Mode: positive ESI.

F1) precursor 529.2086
86.0967 44 (C5H12N+), 95.0494 42 (C6H7O+), 107.0856 36, 135.0804 37, 136.0758 170 (C8H10NO+), 153.0909 30, 248.1074 202 (C17H14NO+), 260.1074 41 (C18H14NO+), 265.1338 40, 277.1335 171 (C18H17N2O+), 292.1436 58, 321.1236 1000 (C19H17N2O3+), 338.1510 337 (C19H20N3O3+), 466.1767 38, 476.1654 33, 484.1875 192 (C28H26N3O5+ (CH3NO lost)), 494.1717 73 (C29H24N3O5+ (H2O + NH3 lost)), 495.1538 31, 501.2133 67 (C28H29N4O5+ (CO lost)), 511.1917 30, 512.1860 56, 529.2058 121 (C29H29N4O6+ precursor)
Annotation: Ion C29H29N4O6+, likely [M+H]+ of C29H28N4O6; structure open. Retention 4.9 min.
Chance of each structure for C29H28N4O6 [M+H]+: NC1Cc2ccc(O)c(c2)-c2ccc3[nH]cc(c3c2)CC(C(=O)O)NC(=O)C(Cc2ccc(O)cc2)NC1=O (in silico): 7%; NC1Cc2ccc(O)c(c2)-n2cc(c3ccccc32)CC(C(=O)O)NC(=O)C(Cc2ccc(O)cc2)NC1=O: 5%; not listed: 88%

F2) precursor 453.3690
81.0700 68 (C6H9+), 93.0700 59 (C7H9+), 95.0492 61 (C6H7O+), 95.0856 81 (C7H11+), 105.0700 56 (C8H9+), 107.0857 95 (C8H11+), 121.1014 53 (C9H13+), 123.0806 49 (C8H11O+), 149.0599 102 (C9H9O2+), 150.0632 56, 163.0752 75 (C10H11O2+), 182.1541 50 (C11H20NO+), 196.1697 157 (C12H22NO+), 209.2015 57 (C13H25N2+), 210.1855 1000 (C13H24NO+), 213.1960 48 (C12H25N2O+), 226.1803 73 (C13H24NO2+), 227.2120 231 (C13H27N2O+), 417.3462 54, 421.2763 68, 435.3576 64 (C26H47N2O3+ (H2O lost)), 453.3660 64 (C26H49N2O4+ precursor)
Annotation: Best ion formula, uncertain: C26H49N2O4+. Retention 9.9 min.

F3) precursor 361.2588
81.0701 135 (C6H9+), 83.0857 69 (C6H11+), 93.0699 99 (C7H9+), 95.0493 59 (C6H7O+), 95.0855 156 (C7H11+), 97.0650 54 (C6H9O+), 105.0701 61 (C8H9+), 107.0856 110 (C8H11+), 109.0650 58 (C7H9O+), 109.1013 103 (C8H13+), 121.1014 87 (C9H13+), 131.0856 79 (C10H11+), 133.0647 61 (C9H9O+), 133.1012 70 (C10H13+), 145.1016 56 (C11H13+), 153.0911 57 (C9H13O2+), 163.1484 76 (C12H19+), 173.1320 64 (C13H17+), 253.1791 58, 255.1951 75 (C15H27O3+), 271.1905 1000 (C15H27O4+ (C4H10O2 lost)), 343.2516 212
Annotation: Ion C19H37O6+, likely [M+H]+ of C19H36O6; structure open. Retention 10.1 min.

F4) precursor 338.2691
81.0701 115 (C6H9+), 89.0598 130, 91.0543 1000 (C7H7+), 95.0856 138 (C7H11+), 107.0856 132 (C8H11+), 109.1014 132 (C8H13+), 119.0857 83 (C9H11+), 121.1014 103 (C9H13+), 125.0153 428, 167.1070 89 (C10H15O2+), 187.0755 281, 195.1229 85, 199.1326 136 (C11H19O3+), 212.2374 648 (C14H30N+), 213.1484 149 (C12H21O3+), 246.1985 301 (C17H26O+•), 275.2016 142 (C18H27O2+ (C2H9NO lost)), 285.1849 108, 293.2477 444 (C19H33O2+ (CH3NO lost)), 303.1956 193, 303.2319 129 (C20H31O2+ (H2O + NH3 lost)), 321.2087 172
Annotation: Composition C20H36NO3+; not identified further. Retention 9.9 min.

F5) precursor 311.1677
79.0545 90 (C6H7+), 81.0701 156 (C6H9+), 83.0858 73 (C6H11+), 93.0700 84 (C7H9+), 95.0493 75 (C6H7O+), 95.0856 236 (C7H11+), 105.0700 702 (C8H9+), 107.0857 138 (C8H11+), 109.1013 188 (C8H13+), 119.0856 80 (C9H11+), 121.1012 104 (C9H13+), 123.0807 84 (C8H11O+), 123.1172 84 (C9H15+), 133.0649 953 (C9H9O+), 135.0806 1000 (C9H11O+), 135.1167 92 (C10H15+), 149.0598 368 (C9H9O2+), 151.0755 466 (C9H11O2+), 177.0918 78 (C11H13O2+), 293.1570 149 (C17H25O2S+ (H2O lost)), 293.2114 140, 311.1653 266 (C17H27O3S+ precursor)
Annotation: Level 4: C17H27O3S+. Retention 10.3 min.

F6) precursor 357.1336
81.0701 26, 91.0540 31, 93.0701 25, 95.0492 32, 95.0856 28, 105.0336 178 (C7H5O+), 107.0857 26, 109.0649 24, 109.1016 24, 119.0493 354 (C8H7O+), 147.0442 187 (C9H7O2+), 149.0599 1000 (C9H9O2+), 167.1069 23, 191.0701 37, 211.0967 26
Annotation: Composition C20H21O6+; not identified further. Retention 9.6 min.

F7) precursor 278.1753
79.0545 93 (C6H7+), 81.0701 607 (C6H9+), 93.0700 23, 95.0856 22, 107.0856 84 (C8H11+), 109.0649 295 (C7H9O+), 110.0603 27 (C6H8NO+), 111.0441 21, 113.0597 138 (C6H9O2+), 123.0805 62 (C8H11O+), 124.1121 23, 125.0961 20, 126.0914 42 (C7H12NO+), 135.0809 18, 141.0911 57 (C8H13O2+), 152.1071 98 (C9H14NO+), 153.0910 47 (C9H13O2+), 170.1177 192 (C9H16NO2+), 174.1490 46 (C9H20NO2+), 203.0915 70, 232.1693 32 (C15H22NO+ (CH2O2 lost)), 278.1752 1000 (C16H24NO3+ precursor)
Annotation: Composition C16H24NO3+; not identified further. Retention 6.1 min.

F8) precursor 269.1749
79.0545 41 (C6H7+), 81.0701 85 (C6H9+), 93.0700 119 (C7H9+), 95.0856 56 (C7H11+), 99.0442 107, 99.0806 42, 107.0856 220 (C8H11+), 109.0649 169 (C7H9O+), 109.1012 47 (C8H13+), 117.0548 98, 117.0699 78 (C9H9+), 123.0805 134 (C8H11O+), 125.0963 42 (C8H13O+), 133.1013 51, 135.0805 419 (C9H11O+), 137.0962 424 (C9H13O+), 153.0911 1000 (C9H13O2+), 173.1327 89 (C13H17+ (C2H8O4 lost)), 175.1122 49 (C12H15O+ (C3H10O3 lost)), 233.1539 106 (C15H21O2+ (2 H2O lost)), 251.1648 81 (C15H23O3+ (H2O lost)), 269.1755 205 (C15H25O4+ precursor)
Annotation: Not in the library, but it fragments like Alyxialactone (CC1C(O)CC2C(CO)C(=O)OCC12) offset by +68.0626 = +C5H8. So [M+H]+ of C15H24O4. The formula is firmer than the structure. Retention 6.9 min.

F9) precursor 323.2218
85.0649 117, 93.0700 87 (C7H9+), 95.0856 140 (C7H11+), 107.0855 117 (C8H11+), 109.1013 90 (C8H13+), 119.0856 196 (C9H11+), 121.1013 98 (C9H13+), 133.1012 179 (C10H13+), 143.0855 129 (C11H11+), 145.1012 109 (C11H13+), 159.1170 90 (C12H15+), 161.0962 266 (C11H13O+), 171.1167 105 (C13H15+), 179.1068 83, 181.1223 114, 185.1325 93, 227.1796 221 (C17H23+ (C2H8O4 lost)), 229.1588 128 (C16H21O+ (C3H10O3 lost)), 245.1901 290, 269.1901 315 (C19H25O+ (3 H2O lost)), 287.2006 1000 (C19H27O2+ (2 H2O lost)), 305.2114 175 (C19H29O3+ (H2O lost))
Annotation: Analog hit: aphidicolin | CC1(CO)C(O)CCC2(C)C1CCC1CC3CC12CCC3(O)CO | [M+H-H2O]+ | delta +1.9793 | +O -CH2. That gives C19H31O4+. The link is tentative. Retention 8.5 min.

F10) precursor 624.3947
81.0337 405 (C5H5O+), 81.0701 203 (C6H9+), 83.0856 109 (C6H11+), 85.0650 101 (C5H9O+), 89.0597 206 (C4H9O2+), 95.0492 121 (C6H7O+), 95.0856 304 (C7H11+), 97.1014 146 (C7H13+), 107.0854 151 (C8H11+), 109.0285 1000 (C6H5O2+), 109.1012 222 (C8H13+), 123.1165 135 (C9H15+), 127.0390 615 (C6H7O3+), 133.1014 108 (C10H13+), 149.0600 111 (C9H9O2+), 151.1114 153 (C10H15O+), 154.1226 210 (C9H16NO+), 163.0753 244 (C10H11O2+), 172.1335 256 (C9H18NO2+), 229.0710 710 (C10H13O6+), 239.2370 206 (C16H31O+), 425.2905 280
Annotation: Composition C30H58NO12+; not identified further. Class: Saccharolipids. Retention 11.1 min.

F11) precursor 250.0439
79.0545 483 (C6H7+), 81.0701 190 (C6H9+), 91.0542 87 (C7H7+), 93.0700 158 (C7H9+), 97.1013 60 (C7H13+), 99.0441 335 (C5H7O2+), 107.0856 1000 (C8H11+), 109.0648 58 (C7H9O+), 117.0911 91 (C6H13O2+), 125.0963 95 (C8H13O+), 135.0805 154 (C9H11O+), 135.1017 54, 143.0704 267, 144.1023 66, 144.9649 65 (C5H6Br+), 150.0913 500, 187.0120 95 (C8H12Br+ (CH5NO2 lost)), 205.1055 56, 222.1126 184, 232.0961 89, 233.0176 322 (C9H14BrO2+ (NH3 lost)), 250.0444 212 (C9H17BrNO2+ precursor)
Annotation: Ion C9H17BrNO2+, likely [M+NH4]+ of C9H13BrO2; structure open. Retention 5.0 min.

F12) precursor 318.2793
81.0701 80 (C6H9+), 85.0650 24, 91.0543 65 (C7H7+), 95.0856 120 (C7H11+), 107.0855 25, 109.1013 75 (C8H13+), 121.1012 41 (C9H13+), 123.0805 27, 123.1169 34, 136.1122 88 (C9H14N+), 139.1118 27, 140.1071 40 (C8H14NO+), 141.1275 24, 154.1227 51 (C9H16NO+), 158.1179 26, 167.1067 29, 172.1333 48, 183.1745 1000 (C12H23O+), 187.1482 59 (C14H19+), 205.1590 59 (C14H21O+), 237.1853 57, 318.2791 348 (C21H36NO+ precursor)
Annotation: Composition C21H36NO+; not identified further. Retention 9.0 min.

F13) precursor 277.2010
81.0701 60 (C6H9+), 89.0598 41 (C4H9O2+), 93.0700 78 (C7H9+), 95.0855 47 (C7H11+), 97.0649 43 (C6H9O+), 99.0441 40, 103.0755 94 (C5H11O2+), 107.0856 59 (C8H11+), 109.0648 38, 119.0856 34, 121.0861 137 (C5H13O3+), 121.1009 77 (C9H13+), 125.0963 58 (C8H13O+), 133.0497 48 (C5H9O4+), 133.1011 35, 139.1118 81 (C9H15O+), 149.0964 37, 157.0498 280, 159.1171 37, 201.1486 1000 (C11H21O3+ (C3H8O2 lost)), 246.1417 36, 259.1332 37
Annotation: Ion C14H29O5+, likely [M+H]+ of C14H28O5; structure open. Retention 7.3 min.
Chance of each structure for C14H28O5 [M+H]+: COCCOCCOC(=O)CCCCCCCCO (in silico): 13%; not listed: 87%

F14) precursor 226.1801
81.0702 31 (C6H9+), 85.0650 22, 91.0542 24 (C7H7+), 93.0700 20 (C7H9+), 95.0857 21 (C7H11+), 99.0805 64, 105.0699 43 (C8H9+), 107.0856 26 (C8H11+), 131.0856 71 (C10H11+ (C3H13NO2 lost)), 133.1012 296 (C10H13+ (C3H11NO2 lost)), 135.1167 28, 145.1014 61 (C11H13+ (C2H11NO2 lost)), 147.1169 102 (C11H15+ (C2H9NO2 lost)), 149.0961 33, 163.1119 100, 163.1482 112 (C12H19+ (CH5NO2 lost)), 166.0567 28, 173.1326 1000 (C13H17+ (2 H2O + NH3 lost)), 191.1431 961 (C13H19O+ (H2O + NH3 lost)), 209.1537 507 (C13H21O2+ (NH3 lost)), 226.1805 127 (C13H24NO2+ precursor)
Annotation: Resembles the [M+NH4]+ spectrum of Isolactarorufin (CC1(C)CC2C(C1)C(C)(O)C13CC1(COC3=O)C2O, m/z 284.1856); the precursor differs by -C2H2O2. So [M+NH4]+ of C13H20O2. The formula is firmer than the structure. Retention 8.0 min.

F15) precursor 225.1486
93.0699 257 (C7H9+), 99.0441 386, 105.0699 306 (C8H9+), 107.0856 378 (C8H11+), 109.0649 256 (C7H9O+), 111.0806 292, 119.0856 364 (C9H11+), 121.1012 394 (C9H13+), 123.0805 443 (C8H11O+), 125.0599 275 (C7H9O2+), 133.1012 315 (C10H13+ (C3H8O3 lost)), 137.0962 247 (C9H13O+ (C4H8O2 lost)), 147.1169 502 (C11H15+ (C2H6O3 lost)), 149.0961 330 (C10H13O+ (C3H8O2 lost)), 161.1328 279 (C12H17+ (CH2O2 + H2O lost)), 165.0912 501 (C10H13O2+ (C3H8O lost)), 165.1276 332 (C11H17O+ (C2H4O2 lost)), 179.1069 252 (C11H15O2+ (C2H6O lost)), 189.1276 268 (C13H17O+ (2 H2O lost)), 207.1009 361, 207.1380 1000 (C13H19O2+ (H2O lost)), 225.1480 815 (C13H21O3+ precursor)
Annotation: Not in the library, but it fragments like Walleminone (C=C1CC(O)C(O)C(C)C(=O)CC2C1CC2(C)C) offset by -28.0313 = -C2H4. Formula C13H20O3, [M+H]+. The scaffold is a hypothesis. Retention 6.2 min.

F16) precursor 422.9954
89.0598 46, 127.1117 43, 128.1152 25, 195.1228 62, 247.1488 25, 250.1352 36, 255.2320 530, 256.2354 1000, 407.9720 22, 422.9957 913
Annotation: Unknown. Retention 11.1 min.

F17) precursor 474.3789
81.0702 110 (C6H9+), 85.0650 53 (C5H9O+), 93.0699 67 (C7H9+), 95.0492 54 (C6H7O+), 95.0856 115 (C7H11+), 107.0855 87 (C8H11+), 109.1013 158 (C8H13+), 119.0856 58 (C9H11+), 121.1011 49 (C9H13+), 123.1168 121 (C9H15+), 127.1118 88 (C8H15O+), 131.0856 50 (C10H11+), 133.1010 69 (C10H13+), 137.0962 55 (C9H13O+), 151.1120 119 (C10H15O+), 153.0914 81 (C9H13O2+), 163.0754 63 (C10H11O2+), 199.1328 1000 (C11H19O3+), 209.1168 70 (C12H17O3+), 229.1799 264 (C13H25O3+), 257.1752 75 (C14H25O4+), 275.1854 159 (C14H27O5+)
Annotation: Best ion formula, uncertain: C26H52NO6+. Retention 11.1 min.

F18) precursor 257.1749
81.0701 89 (C6H9+), 87.0805 45, 93.0700 68 (C7H9+), 95.0856 105 (C7H11+), 105.0700 326 (C8H9+), 107.0856 685 (C8H11+), 109.1012 58 (C8H13+), 119.0856 160 (C9H11+), 121.1012 72 (C9H13+), 123.1169 77 (C9H15+), 125.0961 70 (C8H13O+), 133.1012 363 (C10H13+), 135.1168 415 (C10H15+), 137.0962 50 (C9H13O+), 151.1119 137 (C10H15O+), 153.1275 47, 175.1482 896 (C13H19+ (CH6O4 lost)), 193.1587 1000 (C13H21O+ (CH2O2 + H2O lost)), 199.0520 45, 211.1694 111 (C13H23O2+ (CH2O2 lost)), 221.1538 352 (C14H21O2+ (2 H2O lost)), 239.1643 429 (C14H23O3+ (H2O lost))
Annotation: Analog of Dodecanedioic acid (O=C(O)CCCCCCCCCCC(=O)O); mass difference +26.0157, +C2H2. Formula C14H24O4, [M+H]+. Treat the relationship as a lead only. Retention 7.0 min.

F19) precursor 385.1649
81.0701 30, 91.0542 34, 93.0700 24, 95.0492 35, 95.0857 41 (C7H11+), 105.0336 508 (C7H5O+), 105.0699 21, 107.0857 42 (C8H11+), 109.0649 21, 109.1013 31, 117.0911 53 (C6H13O2+), 119.0493 314 (C8H7O+), 119.0856 24, 121.1013 26, 147.0443 164 (C9H7O2+), 147.0805 31, 149.0601 35, 163.0756 1000 (C10H11O2+), 175.0755 46 (C11H11O2+), 205.0861 52 (C12H13O3+), 251.1633 23, 367.2257 24
Annotation: Composition C22H25O6+; not identified further. Retention 10.2 min.

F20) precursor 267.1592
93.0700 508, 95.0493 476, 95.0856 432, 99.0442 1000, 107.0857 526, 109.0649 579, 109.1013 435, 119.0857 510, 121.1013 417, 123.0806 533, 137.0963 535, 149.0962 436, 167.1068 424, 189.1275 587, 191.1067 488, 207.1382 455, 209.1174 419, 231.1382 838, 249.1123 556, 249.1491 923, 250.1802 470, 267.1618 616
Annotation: Unassigned. Retention 7.0 min.

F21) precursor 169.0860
79.0544 71 (C6H7+ (C3H6O3 lost)), 81.0701 301 (C6H9+ (C3H4O3 lost)), 83.0493 27, 91.0543 41 (C7H7+ (C2H6O3 lost)), 93.0699 37 (C7H9+ (C2H4O3 lost)), 95.0492 47 (C6H7O+ (C3H6O2 lost)), 95.0856 154 (C7H11+ (C2H2O3 lost)), 99.0441 40, 105.0699 351 (C8H9+ (CH2O2 + H2O lost)), 107.0856 261 (C8H11+ (CH2O3 lost)), 109.0649 391 (C7H9O+ (C2H4O2 lost)), 109.1013 24, 111.0441 1000 (C6H7O2+ (C3H6O lost)), 123.0805 415 (C8H11O+ (CH2O2 lost)), 125.0597 43 (C7H9O2+ (C2H4O lost)), 125.0961 54, 127.0754 45 (C7H11O2+ (C2H2O lost)), 133.0648 305 (C9H9O+ (2 H2O lost)), 141.0911 36 (C8H13O2+ (CO lost)), 151.0755 644 (C9H11O2+ (H2O lost)), 151.1112 41, 169.0860 117 (C9H13O3+ precursor)
Annotation: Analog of Terrein (CC=CC1=CC(=O)C(O)C1O); mass difference +14.0157, +CH2. That gives C9H12O3 ([M+H]+). Treat the relationship as a lead only. Retention 2.9 min.

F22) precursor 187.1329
79.0545 69 (C6H7+), 81.0701 155 (C6H9+), 83.0857 83 (C6H11+), 93.0700 38 (C7H9+ (C3H10O3 lost)), 95.0856 58 (C7H11+ (C3H8O3 lost)), 97.1012 106 (C7H13+ (C3H6O3 lost)), 99.0442 93 (C5H7O2+ (C5H12O lost)), 107.0856 63 (C8H11+ (C2H8O3 lost)), 109.0650 29 (C7H9O+ (C3H10O2 lost)), 109.1012 39 (C8H13+ (C2H6O3 lost)), 119.9755 25, 123.0803 32 (C8H11O+ (C2H8O2 lost)), 123.1169 179 (C9H15+ (CH2O2 + H2O lost)), 125.0962 43 (C8H13O+ (C2H6O2 lost)), 127.0757 25 (C7H11O2+ (C3H8O lost)), 131.0859 25, 133.1013 57 (C10H13+ (3 H2O lost)), 141.0911 43 (C8H13O2+ (C2H6O lost)), 145.1014 36, 159.0805 33, 169.1226 26 (C10H17O2+ (H2O lost)), 187.1329 1000 (C10H19O3+ precursor)
Annotation: Composition C10H19O3+; not identified further. Retention 6.4 min.

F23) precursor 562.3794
81.0702 55 (C6H9+), 87.0442 158 (C4H7O2+), 89.0598 1000 (C4H9O2+), 99.0806 111 (C6H11O+), 101.0599 42 (C5H9O2+), 103.0391 217 (C4H7O3+), 103.0755 90 (C5H11O2+), 107.0704 30, 117.0911 62 (C6H13O2+), 131.0707 32, 133.0860 719 (C6H13O3+), 143.1068 79 (C8H15O2+), 147.0655 35, 147.1016 94 (C7H15O3+), 151.0972 24, 175.0971 22, 177.1123 157 (C8H17O4+), 187.1327 42 (C10H19O3+), 191.1279 46 (C9H19O4+), 195.1230 32, 231.1593 35, 545.3201 40
Annotation: Ion C25H56NO12+, likely [M+NH4]+ of C25H52O12; structure open. Retention 5.5 min.
Chance of each structure for C25H52O12 [M+NH4]+: CC(C)OCCOCCOCCOCCOCCOCCOCCOCCOCCOCCOCCO: 6%; CCOCCOCCOCCOCCOCCOCCOCCOCCOCCOCCOCCOC: 5%; CC(COCCOCCOCCOCCOCCO)OCC(C)OCC(C)OCCOCCOCCO (in silico): 4%; not listed: 85%

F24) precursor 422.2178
79.0545 57 (C6H7+), 81.0702 60 (C6H9+), 93.0700 73 (C7H9+), 95.0492 69 (C6H7O+), 95.0856 80 (C7H11+), 105.0336 63 (C7H5O+), 107.0857 116 (C8H11+), 109.1014 62 (C8H13+), 113.0598 55 (C6H9O2+), 117.0910 49 (C6H13O2+), 121.1014 57 (C9H13+), 133.1012 61 (C10H13+), 135.0806 88 (C9H11O+), 149.0598 99 (C9H9O2+), 149.0963 52 (C10H13O+), 153.0912 474 (C9H13O2+), 163.0755 113 (C10H11O2+), 167.1068 63 (C10H15O2+), 195.1018 1000 (C11H15O3+), 199.1329 49 (C11H19O3+), 257.1746 76 (C14H25O4+), 271.1908 142 (C15H27O4+)
Annotation: Ion C22H32NO7+, likely [M+NH4]+ of C22H28O7; structure open. Retention 10.0 min.

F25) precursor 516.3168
81.0702 91 (C6H9+), 85.0650 97 (C5H9O+), 89.0598 162 (C4H9O2+), 93.0701 103 (C7H9+), 95.0492 106 (C6H7O+), 95.0855 109 (C7H11+), 99.0441 96 (C5H7O2+), 105.0336 140 (C7H5O+), 107.0856 125 (C8H11+), 109.0649 108 (C7H9O+), 109.1015 93 (C8H13+), 117.0911 716 (C6H13O2+), 121.1011 97 (C9H13+), 123.0807 90 (C8H11O+), 137.0268 131, 149.0599 1000 (C9H9O2+), 153.0912 97 (C9H13O2+), 163.0755 93 (C10H11O2+), 199.1326 129 (C11H19O3+), 248.8596 252, 313.1320 200, 331.1422 116
Annotation: Ion C26H46NO9+, likely [M+NH4]+ of C26H42O9; structure open. Retention 9.9 min.

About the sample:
Source given for the study: environmental samples
MS platform: Q Exactive
Preparation in this study: Seawater filtered at 0.22 µm, acidified to pH<2, extracted on Bond Elut PPL cartridges, resuspended; LC-MS/MS on Q Exactive; features processed in MZmine3.
Study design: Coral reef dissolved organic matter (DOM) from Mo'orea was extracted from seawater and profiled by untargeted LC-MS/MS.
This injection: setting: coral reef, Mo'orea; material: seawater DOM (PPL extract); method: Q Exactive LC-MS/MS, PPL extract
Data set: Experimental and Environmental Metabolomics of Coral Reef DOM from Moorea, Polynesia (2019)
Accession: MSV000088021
